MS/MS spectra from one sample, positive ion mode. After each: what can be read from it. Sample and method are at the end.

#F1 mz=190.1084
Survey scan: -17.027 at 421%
67.054 11 C5H7+
81.070 47 C6H9+
109.066 59 C7H9O+ loss of CH7NO3
111.045 20 C6H7O2+ loss of C2H9NO2
127.077 18
137.060 100 C8H9O2+ loss of 2 H2O + NH3
155.070 52 C8H11O3+ loss of H2O + NH3
173.081 42 C8H13O4+ loss of NH3
Annotation: Ion C8H16NO4+, likely [M+NH4]+ of C8H12O4; structure open. Retention time: 3.6 min. Collision energy 20.

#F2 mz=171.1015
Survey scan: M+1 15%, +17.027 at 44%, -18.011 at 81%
79.055 100 C6H7+ loss of C3H8O3
81.070 62 C6H9+ loss of C3H6O3
86.060 41
93.071 71 C7H9+ loss of C2H6O3
95.050 43 C6H7O+ loss of C3H8O2
95.086 57 C7H11+ loss of C2H4O3
107.086 66 C8H11+ loss of CH2O2 + H2O
109.065 48 C7H9O+ loss of C2H6O2
153.092 75 C9H13O2+ loss of H2O
Annotation: The ion is C9H15O3+. Possibly formed in the source. Retention time: 3.7 min. Collision energy 20.

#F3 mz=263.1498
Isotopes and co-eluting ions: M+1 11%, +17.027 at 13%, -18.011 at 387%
79.054 10 C6H7+
81.070 16 C6H9+
87.081 3
95.086 36 C7H11+
101.024 3
105.071 11 C8H9+
113.060 7 C6H9O2+
123.081 100 C8H11O+
124.084 11
141.055 5 C7H9O3+
141.091 16 C8H13O2+
151.076 41 C9H11O2+
152.079 3
159.066 5 C7H11O4+
169.086 23 C9H13O3+ loss of C3H10O3
187.097 17 C9H15O4+ loss of C3H8O2
227.128 20 C12H19O4+ loss of 2 H2O
228.132 3
Annotation: Ion C12H23O6+, likely [M+H]+ of C12H22O6; structure open. Retention time: 3.7 min. Collision energy 20.

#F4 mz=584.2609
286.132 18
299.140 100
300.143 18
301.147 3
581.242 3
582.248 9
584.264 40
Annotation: No confident match or formula. Retention time: 3.7 min. Collision energy 20.

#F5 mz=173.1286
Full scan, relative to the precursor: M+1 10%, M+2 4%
67.055 4 C5H7+
71.049 4
72.045 16 C3H6NO+
72.081 49 C4H10N+
79.055 4
81.071 3
87.044 3
93.070 3
107.086 6
113.060 7 C6H9O2+ loss of C2H8N2
113.107 3
114.092 100 C6H12NO+ loss of C2H5NO
115.095 6
131.118 54 C6H15N2O+ loss of C2H2O
132.122 4
135.081 4
153.091 5
173.129 6 C8H17N2O2+ precursor
Annotation: Ion C8H17N2O2+, likely [M+H]+ of C8H16N2O2; structure open. Retention time: 3.8 min. Collision energy 20.

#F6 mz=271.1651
84.045 41 C4H6NO+
97.102 30 C7H13+
101.071 40 C4H9N2O+
123.082 16
125.097 19 C8H13O+
129.066 18 C5H9N2O2+
130.050 100 C5H8NO3+
147.076 40 C5H11N2O3+
Annotation: Ion C13H23N2O4+, likely [M+H]+ of C13H22N2O4; structure open. Class: Carboxylic acids and derivatives. Retention time: 3.8 min. Collision energy 20.

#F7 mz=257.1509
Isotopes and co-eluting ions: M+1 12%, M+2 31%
83.086 36 C6H11+
84.044 43 C4H6NO+
111.081 27 C7H11O+
129.067 28 C5H9N2O2+
130.051 100 C5H8NO3+
147.078 57 C5H11N2O3+
Annotation: Ion C12H21N2O4+, likely [M+H]+ of C12H20N2O4; structure open. Retention time: 3.9 min. Collision energy 20.
Candidates for C12H20N2O4 [M+H]+, with the chance of each: 17% N(2)-[(2E)-3-methylhex-2-enoyl]-glutamine, CCCC(C)=CC(=O)NC(CCC(N)=O)C(=O)O | 6% 5-amino-2-(hept-2-enoylamino)-5-oxopentanoic acid, CCCCC=CC(=O)NC(CCC(N)=O)C(=O)O (in silico) | 77% other

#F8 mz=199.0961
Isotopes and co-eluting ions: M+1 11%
91.055 36 C7H7+
93.070 100 C7H9+
107.086 30 C8H11+ loss of C2H4O4
124.052 30 C7H8O2+•
135.080 98 C9H11O+ loss of CH2O2 + H2O
153.093 29
163.077 25
181.072 65
Annotation: The ion is C10H15O4+. Possibly formed in the source. Retention time: 4.0 min. Collision energy 20.

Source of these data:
Source: Homo sapiens
Acquired on: Bruker Impact II QqTOF
Clinical group: decompensated NAFLD-related cirrhosis
Material: serum
Method: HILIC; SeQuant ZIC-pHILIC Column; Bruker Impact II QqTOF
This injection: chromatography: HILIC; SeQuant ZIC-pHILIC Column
Project: Cirrhosis-related metabolomics study
